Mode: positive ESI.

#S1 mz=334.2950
[101.0158, 4],
[103.0389, 45] C4H7O3+,
[115.8738, 3],
[117.0547, 100] C5H9O3+,
[135.0651, 80] C5H11O4+,
[284.2082, 5],
[334.2976, 5] precursor
Interpretation: Likely formula C18H36O4 ([M+NH4]+, ion C18H40NO4+). RT 11.4 min.
Candidates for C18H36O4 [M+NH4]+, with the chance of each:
methyl 2-(2-tridecoxyethoxy)acetate, CCCCCCCCCCCCCOCCOCC(=O)OC 0.42
something else 0.58

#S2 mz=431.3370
[81.0699, 2],
[83.0493, 14] C5H7O+,
[83.0857, 2],
[95.0854, 3],
[97.1012, 4],
[101.0597, 63] C5H9O2+,
[103.0390, 14] C4H7O3+,
[111.0441, 71] C6H7O2+,
[111.1169, 2],
[115.1117, 20] C7H15O+,
[117.0910, 13] C6H13O2+,
[121.0494, 8] C4H9O4+,
[123.0804, 1],
[129.0546, 57] C6H9O3+,
[147.0652, 43] C6H11O4+,
[169.0862, 10] C9H13O3+,
[173.1537, 24] C10H21O2+,
[187.0965, 20] C9H15O4+,
[226.1881, 2],
[299.2213, 100] C17H31O4+,
[312.2971, 3]
Interpretation: Likely formula C24H46O6 ([M+H]+, ion C24H47O6+). Class: Fatty Acyls. RT 11.4 min.

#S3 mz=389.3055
[81.0702, 5] C6H9+,
[93.0700, 7] C7H9+,
[95.0856, 9] C7H11+,
[107.0856, 7] C8H11+,
[119.0857, 7] C9H11+,
[121.1013, 7] C9H13+,
[123.0807, 6] C8H11O+,
[133.1010, 9] C10H13+,
[135.1169, 4] C10H15+,
[137.0966, 5] C9H13O+,
[145.1010, 4] C11H13+,
[147.1170, 6] C11H15+,
[159.1168, 7] C12H15+,
[161.1326, 17] C12H17+,
[173.1328, 4] C13H17+,
[179.1433, 4] C12H19O+,
[191.1427, 7] C13H19O+,
[283.2632, 8] C18H35O2+,
[329.2833, 4],
[339.2685, 15] C24H35O+ loss of CH6O2,
[357.2792, 100] C24H37O2+ loss of CH4O,
[389.3098, 7] precursor
Interpretation: Ion formula C25H41O3+; adduct and structure open. RT 11.4 min.

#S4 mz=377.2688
[79.0544, 9] C6H7+,
[81.0700, 15] C6H9+,
[85.0649, 10] C5H9O+,
[93.0700, 18] C7H9+,
[95.0855, 12] C7H11+,
[97.0648, 17] C6H9O+,
[107.0855, 20] C8H11+,
[109.1010, 5] C8H13+,
[121.1012, 7] C9H13+,
[135.1168, 64] C10H15+,
[145.1013, 8] C11H13+,
[153.1274, 41] C10H17O+,
[163.1118, 15] C11H15O+,
[165.1274, 10] C11H17O+,
[177.1275, 11] C12H17O+,
[191.1067, 100] C12H15O2+,
[203.1432, 24] C14H19O+,
[231.1591, 55] C12H23O4+,
[261.1849, 44] C17H25O2+,
[317.2472, 15] C21H33O2+ loss of C2H4O2,
[345.2427, 97] C22H33O3+ loss of CH4O,
[377.2680, 25] precursor
Interpretation: Ion formula C23H37O4+; adduct and structure open. RT 11.4 min.

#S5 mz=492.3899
[83.0492, 3],
[85.1013, 3],
[89.0598, 5],
[95.0856, 3],
[101.0597, 2],
[103.0390, 1],
[109.1012, 1],
[111.0441, 15] C6H7O2+,
[115.0755, 8] C6H11O2+,
[121.1018, 2],
[129.0547, 7] C6H9O3+,
[133.0860, 4],
[143.0704, 7] C7H11O3+,
[145.0495, 1],
[155.0703, 37] C8H11O3+,
[161.0810, 6] C7H13O4+,
[173.0808, 13] C8H13O4+,
[187.0965, 100] C9H15O4+,
[217.1072, 2],
[261.1332, 42] C12H21O6+,
[293.1580, 4],
[447.3466, 2]
Interpretation: Likely formula C26H50O7 ([M+NH4]+, ion C26H54NO7+). RT 11.5 min.

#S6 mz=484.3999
[81.0702, 28] C6H9+,
[83.0856, 15] C6H11+,
[95.0855, 55] C7H11+,
[97.1011, 24] C7H13+,
[107.0855, 18] C8H11+,
[109.1012, 41] C8H13+,
[119.0854, 24] C9H11+,
[121.1012, 15] C9H13+,
[123.1166, 17] C9H15+,
[129.0544, 19] C6H9O3+,
[133.1009, 31] C10H13+,
[135.1172, 24] C10H15+,
[147.0652, 17] C6H11O4+,
[149.1325, 20] C11H17+,
[175.1483, 56] C13H19+,
[189.1638, 26] C14H21+,
[193.1581, 30] C13H21O+,
[197.1902, 37] C13H25O+,
[207.1746, 30] C14H23O+,
[211.1689, 23] C13H23O2+,
[225.1851, 36] C14H25O2+,
[228.1958, 100] C13H26NO2+
Interpretation: Tentative composition C28H54NO5+. RT 11.5 min.

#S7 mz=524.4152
[83.0857, 2],
[85.1013, 9] C6H13+,
[87.0441, 2],
[89.0598, 20],
[97.1012, 3],
[103.0391, 1],
[103.0754, 2],
[111.1171, 2],
[117.0547, 100] C5H9O3+,
[117.0910, 2],
[133.0860, 7],
[147.1018, 1],
[161.0812, 10] C7H13O4+,
[161.0962, 2],
[177.1127, 3],
[239.1484, 1],
[285.2782, 3],
[311.1694, 5] C13H27O8+,
[329.3044, 1],
[447.3470, 2],
[507.3895, 1],
[524.4154, 6] precursor
Interpretation: Likely formula C27H54O8 ([M+NH4]+, ion C27H58NO8+). Class: Carboxylic acids and derivatives. RT 11.5 min.
Candidates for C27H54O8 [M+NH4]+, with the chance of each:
CCCCCCCCCCCCCCOCCOCCOCCOCCOCCOCC(=O)OC (in silico) 0.21
something else 0.79

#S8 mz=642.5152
[81.0701, 9] C6H9+,
[83.0858, 9] C6H11+,
[85.1014, 14] C6H13+,
[87.0442, 4] C4H7O2+,
[89.0598, 100] C4H9O2+,
[93.0700, 3],
[95.0855, 11] C7H11+,
[97.1012, 11] C7H13+,
[105.0702, 4],
[107.0853, 3],
[109.1010, 4] C8H13+,
[111.1169, 3],
[115.0754, 7] C6H11O2+,
[117.0911, 12] C6H13O2+,
[123.1173, 3],
[129.0547, 4],
[133.0860, 64] C6H13O3+,
[177.1124, 22] C8H17O4+,
[255.2317, 9] C16H31O2+,
[281.1891, 4],
[447.3463, 4],
[625.4908, 4]
Interpretation: Likely formula C33H68O10 ([M+NH4]+, ion C33H72NO10+). Class: Organooxygen compounds. RT 11.5 min.
Candidates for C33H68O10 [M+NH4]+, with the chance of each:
CCCCCCCCCCCCCCCOCCOCCOCCOCCOCCOCCOCCOCCOCCO 0.51
something else 0.49

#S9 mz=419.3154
[79.0544, 3],
[81.0703, 10] C6H9+,
[93.0699, 8] C7H9+,
[95.0855, 12] C7H11+,
[101.0960, 6] C6H13O+,
[107.0855, 8] C8H11+,
[109.0647, 7] C7H9O+,
[117.0546, 16] C5H9O3+,
[121.1012, 3],
[123.0805, 7] C8H11O+,
[133.1011, 5] C10H13+,
[135.0803, 23] C9H11O+,
[147.1169, 6] C11H15+,
[149.0962, 6] C10H13O+,
[173.1322, 6] C13H17+,
[177.1273, 27] C12H17O+,
[179.1432, 12] C12H19O+,
[181.1588, 5] C12H21O+,
[191.1429, 12] C13H19O+,
[203.1438, 3],
[387.2897, 100] C25H39O3+ loss of CH4O,
[419.3147, 3] precursor
Interpretation: Ion formula C26H43O4+; adduct and structure open. RT 11.5 min.

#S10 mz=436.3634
[83.0857, 1],
[85.1012, 7] C6H13+,
[87.0441, 5] C4H7O2+,
[89.0598, 13],
[97.1013, 1],
[103.0391, 2],
[103.0753, 3],
[112.1121, 10],
[117.0546, 100] C5H9O3+,
[133.0858, 1],
[135.0651, 2],
[147.1015, 2],
[161.0809, 3],
[163.0965, 6] C7H15O4+,
[179.0910, 1],
[191.0914, 2],
[223.1178, 15] C9H19O6+,
[225.1963, 3],
[285.2785, 2],
[419.3354, 1]
Interpretation: Likely formula C23H46O6 ([M+NH4]+, ion C23H50NO6+). RT 11.5 min.
Candidates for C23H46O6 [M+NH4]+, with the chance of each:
CCCCCCCCCCCCCCOCCOCCOCCOCC(=O)OC (in silico) 0.20
something else 0.80

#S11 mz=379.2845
[79.0544, 8] C6H7+,
[81.0700, 9] C6H9+,
[85.0649, 10] C5H9O+,
[93.0700, 16] C7H9+,
[95.0855, 9] C7H11+,
[97.0648, 11] C6H9O+,
[107.0855, 15] C8H11+,
[121.1013, 9] C9H13+,
[135.1168, 58] C10H15+,
[145.1014, 8] C11H13+,
[153.1274, 39] C10H17O+,
[163.1118, 14] C11H15O+,
[167.1429, 8] C11H19O+,
[179.1430, 18] C12H19O+,
[181.1224, 7] C11H17O2+,
[193.1223, 100] C12H17O2+,
[205.1587, 23] C14H21O+,
[231.1591, 53] C12H23O4+,
[263.2004, 45] C17H27O2+,
[319.2631, 15] C21H35O2+ loss of C2H4O2,
[347.2582, 98] C22H35O3+ loss of CH4O,
[379.2836, 23] precursor
Interpretation: Ion formula C23H39O4+; adduct and structure open. RT 11.5 min.

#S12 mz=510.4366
[83.0856, 5] C6H11+,
[85.1012, 16] C6H13+,
[87.0441, 3],
[89.0598, 100],
[97.1012, 6] C7H13+,
[99.1169, 2],
[107.0702, 3],
[111.0440, 4],
[111.1169, 3],
[115.0755, 3],
[117.0910, 3],
[133.0859, 53],
[143.0702, 4] C7H11O3+,
[161.0810, 7] C7H13O4+,
[177.1123, 16],
[195.1230, 2],
[239.1486, 3],
[283.1747, 14] C12H27O7+,
[299.2942, 4],
[343.3217, 2],
[447.3467, 4],
[493.4098, 15] C27H57O7+ loss of NH3
Interpretation: Likely formula C27H56O7 ([M+NH4]+, ion C27H60NO7+). Class: Organooxygen compounds. RT 11.6 min.
Candidates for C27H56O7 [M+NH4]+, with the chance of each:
CCCCCCCCCCCCCCCOCCOCCOCCOCCOCCOCCO 0.50
something else 0.50

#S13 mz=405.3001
[81.0701, 16] C6H9+,
[83.0858, 9] C6H11+,
[85.0649, 15] C5H9O+,
[93.0699, 6] C7H9+,
[95.0856, 15] C7H11+,
[97.0649, 6] C6H9O+,
[97.1013, 6] C7H13+,
[107.0855, 10] C8H11+,
[121.1013, 9] C9H13+,
[163.1481, 26] C12H19+,
[165.1276, 5] C11H17O+,
[173.1324, 14] C13H17+,
[177.1275, 17] C12H17O+,
[181.1587, 14] C12H21O+,
[191.1067, 41] C12H15O2+,
[191.1431, 6] C13H19O+,
[203.1434, 19] C14H19O+,
[259.1902, 37] C14H27O4+,
[289.2159, 100] C19H29O2+,
[345.2789, 10] C23H37O2+ loss of C2H4O2,
[373.2737, 62] C24H37O3+ loss of CH4O,
[405.2970, 21] precursor
Interpretation: Ion formula C25H41O4+; adduct and structure open. RT 11.6 min.

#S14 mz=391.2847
[81.0701, 15] C6H9+,
[83.0856, 16] C6H11+,
[93.0698, 17] C7H9+,
[95.0857, 14] C7H11+,
[97.0647, 10] C6H9O+,
[97.1012, 5] C7H13+,
[107.0853, 13] C8H11+,
[111.0803, 5] C7H11O+,
[121.1010, 9] C9H13+,
[135.1170, 8] C10H15+,
[149.1325, 47] C11H17+,
[159.1171, 15] C12H15+,
[167.1432, 31] C11H19O+,
[177.1274, 28] C12H17O+,
[191.1066, 67] C12H15O2+,
[199.1694, 7] C12H23O2+,
[203.1431, 34] C14H19O+,
[245.1746, 60] C13H25O4+,
[275.2006, 31] C18H27O2+,
[331.2641, 14] C22H35O2+ loss of C2H4O2,
[359.2579, 100] C23H35O3+ loss of CH4O,
[391.2824, 25] precursor
Interpretation: Tentative composition C24H39O4+. RT 11.6 min.

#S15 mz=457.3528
[83.0493, 10] C5H7O+,
[83.0856, 3],
[101.0597, 72] C5H9O2+,
[111.0441, 72] C6H7O2+,
[111.1168, 83] C8H15+,
[129.0546, 93] C6H9O3+,
[147.0652, 100] C6H11O4+,
[199.1691, 5] C12H23O2+,
[239.1634, 1],
[241.1802, 4],
[259.1902, 5] C14H27O4+,
[447.3465, 7],
[448.3503, 2]
Interpretation: Likely formula C26H48O6 ([M+H]+, ion C26H49O6+). Class: Fatty Acyls. RT 11.7 min.

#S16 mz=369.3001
[83.0493, 10] C5H7O+,
[83.0854, 4],
[101.0598, 75] C5H9O2+,
[111.0441, 63] C6H7O2+,
[111.1169, 86] C8H15+,
[129.0546, 84] C6H9O3+,
[147.0652, 100] C6H11O4+,
[175.1489, 1],
[239.1647, 3],
[241.1794, 1],
[259.1907, 2],
[324.3255, 1]
Interpretation: Ion formula C22H41O4+; adduct and structure open. Class: Fatty Acyls. RT 11.7 min.

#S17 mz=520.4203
[89.0596, 13],
[93.0698, 5] C7H9+,
[97.1011, 12] C7H13+,
[101.0597, 20] C5H9O2+,
[103.0389, 8] C4H7O3+,
[107.0856, 8] C8H11+,
[109.1013, 16] C8H13+,
[111.0440, 20] C6H7O2+,
[125.0963, 11] C8H13O+,
[129.0546, 25] C6H9O3+,
[133.1013, 12] C10H13+,
[147.0652, 19] C6H11O4+,
[151.1119, 10] C10H15O+,
[155.0703, 19] C8H11O3+,
[169.1225, 13] C10H17O2+,
[173.0807, 23] C8H13O4+,
[199.1696, 19] C12H23O2+,
[215.1276, 8] C11H19O4+,
[229.1434, 100] C12H21O4+,
[261.1332, 35] C12H21O6+,
[285.2057, 41] C16H29O4+,
[303.1800, 10]
Interpretation: Likely formula C28H54O7 ([M+NH4]+, ion C28H58NO7+). RT 11.7 min.

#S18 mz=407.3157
[81.0701, 7] C6H9+,
[95.0854, 3],
[111.0441, 13] C6H7O2+,
[121.1013, 4] C9H13+,
[125.0599, 4],
[133.1012, 4],
[135.1169, 5] C10H15+,
[137.0598, 100] C8H9O2+,
[147.1169, 6] C11H15+,
[149.0960, 4] C10H13O+,
[161.0960, 6] C11H13O+,
[163.1119, 3],
[165.0912, 4],
[175.1117, 5] C12H15O+,
[179.1069, 4],
[203.1796, 11] C15H23+,
[213.1640, 5] C16H21+,
[221.1904, 4],
[231.1744, 19] C16H23O+,
[249.1849, 20] C16H25O2+,
[277.1796, 94] C17H25O3+,
[295.1901, 48] C17H27O4+
Interpretation: Tentative composition C25H43O4+. RT 11.7 min.

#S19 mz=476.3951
[83.0493, 10] C5H7O+,
[89.0597, 11],
[101.0597, 59] C5H9O2+,
[103.0389, 2],
[107.0702, 6] C4H11O3+,
[111.0441, 70] C6H7O2+,
[127.0756, 1],
[129.0546, 80] C6H9O3+,
[147.0652, 76] C6H11O4+,
[155.0703, 30] C8H11O3+,
[173.0809, 55] C8H13O4+,
[199.0962, 5] C10H15O4+,
[217.1072, 100] C10H17O5+,
[219.1958, 4],
[229.1431, 3],
[235.1176, 2],
[241.1796, 5] C14H25O3+,
[285.2057, 41],
[327.2522, 2],
[347.2435, 5] C18H35O6+,
[447.3472, 6]
Interpretation: Likely formula C26H50O6 ([M+NH4]+, ion C26H54NO6+). RT 11.8 min.

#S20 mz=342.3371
[85.1010, 1],
[118.0863, 72] C5H12NO2+,
[181.1618, 1],
[223.8907, 1],
[275.7883, 1],
[310.2520, 1],
[339.6939, 1],
[342.3361, 100] precursor
Interpretation: Ion formula C21H44NO2+; adduct and structure open. RT 11.8 min.
Candidates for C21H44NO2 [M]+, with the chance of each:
(2-hexadecoxy-2-oxoethyl)-trimethylazanium, CCCCCCCCCCCCCCCCOC(=O)C[N+](C)(C)C 0.18
something else 0.82

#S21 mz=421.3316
[81.0701, 5] C6H9+,
[93.0700, 6] C7H9+,
[95.0856, 6] C7H11+,
[101.0962, 5] C6H13O+,
[107.0856, 7] C8H11+,
[109.0649, 3],
[109.1012, 3],
[121.1011, 4],
[123.0804, 3],
[133.1011, 3],
[135.0804, 14] C9H11O+,
[149.0963, 3],
[149.1327, 3],
[165.0911, 3],
[175.1483, 4],
[177.1275, 18] C12H17O+,
[179.1431, 3],
[181.1583, 4],
[191.1432, 4] C13H19O+,
[209.1538, 4] C13H21O2+,
[357.2783, 3],
[389.3052, 100] C25H41O3+ loss of CH4O
Interpretation: Ion formula C26H45O4+; adduct and structure open. RT 11.8 min.

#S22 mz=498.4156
[81.0701, 50] C6H9+,
[83.0857, 34] C6H11+,
[91.0543, 18] C7H7+,
[93.0699, 52] C7H9+,
[95.0856, 44] C7H11+,
[97.1012, 33] C7H13+,
[105.0700, 20] C8H9+,
[107.0856, 34] C8H11+,
[109.1013, 58] C8H13+,
[111.1169, 16] C8H15+,
[121.1012, 17] C9H13+,
[123.1169, 44] C9H15+,
[133.1012, 100] C10H13+,
[147.1170, 17] C11H15+,
[151.1119, 74] C10H15O+,
[161.1325, 16] C12H17+,
[169.1226, 22] C10H17O2+,
[245.2264, 47] C18H29+,
[263.2369, 48] C18H31O+,
[281.2473, 18] C18H33O2+,
[299.2576, 43] C18H35O3+,
[481.3889, 87] C29H53O5+ loss of NH3
Interpretation: Likely formula C29H52O5 ([M+NH4]+, ion C29H56NO5+). RT 11.9 min.

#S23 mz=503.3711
[81.0701, 1] C6H9+,
[83.0492, 1] C5H7O+,
[83.0856, 1] C6H11+,
[85.1015, 1] C6H13+,
[93.0701, 1] C7H9+,
[95.0856, 1] C7H11+,
[97.1010, 1] C7H13+,
[101.0597, 6] C5H9O2+,
[102.0631, 1],
[109.1017, 1] C8H13+,
[111.0442, 9] C6H7O2+,
[112.0476, 2],
[129.0546, 12] C6H9O3+,
[130.0584, 3],
[147.0654, 12] C6H11O4+,
[148.0688, 3],
[161.0811, 1] C7H13O4+,
[177.1653, 1],
[178.1680, 1],
[195.1747, 1] C13H23O+,
[196.1790, 1],
[503.3716, 100] precursor
Interpretation: Likely formula C29H52O5 ([M+Na]+, ion C29H52NaO5+). This ion alone may not settle the call. RT 11.9 min.

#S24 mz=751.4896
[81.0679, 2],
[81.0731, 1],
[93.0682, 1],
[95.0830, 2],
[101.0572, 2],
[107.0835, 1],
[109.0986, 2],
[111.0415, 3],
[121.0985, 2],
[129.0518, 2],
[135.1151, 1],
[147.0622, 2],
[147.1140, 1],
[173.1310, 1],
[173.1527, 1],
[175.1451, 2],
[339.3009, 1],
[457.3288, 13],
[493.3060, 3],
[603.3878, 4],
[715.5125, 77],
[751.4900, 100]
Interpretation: Unknown. RT 12.0 min.

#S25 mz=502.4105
[81.0700, 4] C6H9+,
[83.0492, 3],
[83.0857, 7] C6H11+,
[85.1014, 4] C6H13+,
[95.0856, 6] C7H11+,
[97.0648, 6] C6H9O+,
[97.1012, 5] C7H13+,
[101.0598, 25] C5H9O2+,
[109.1012, 3],
[111.0441, 25] C6H7O2+,
[111.0803, 2],
[111.1168, 15] C8H15+,
[115.0754, 100] C6H11O2+,
[125.0961, 5] C8H13O+,
[129.0546, 37] C6H9O3+,
[143.1069, 3],
[147.0653, 35] C6H11O4+,
[182.0968, 2],
[189.1124, 5] C9H17O4+,
[203.1275, 3],
[227.2006, 10] C14H27O2+,
[447.3471, 5]
Interpretation: Likely formula C28H52O6 ([M+NH4]+, ion C28H56NO6+). RT 12.1 min.

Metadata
Source given for the study: environmental samples
Instrument: Q Exactive
Preparation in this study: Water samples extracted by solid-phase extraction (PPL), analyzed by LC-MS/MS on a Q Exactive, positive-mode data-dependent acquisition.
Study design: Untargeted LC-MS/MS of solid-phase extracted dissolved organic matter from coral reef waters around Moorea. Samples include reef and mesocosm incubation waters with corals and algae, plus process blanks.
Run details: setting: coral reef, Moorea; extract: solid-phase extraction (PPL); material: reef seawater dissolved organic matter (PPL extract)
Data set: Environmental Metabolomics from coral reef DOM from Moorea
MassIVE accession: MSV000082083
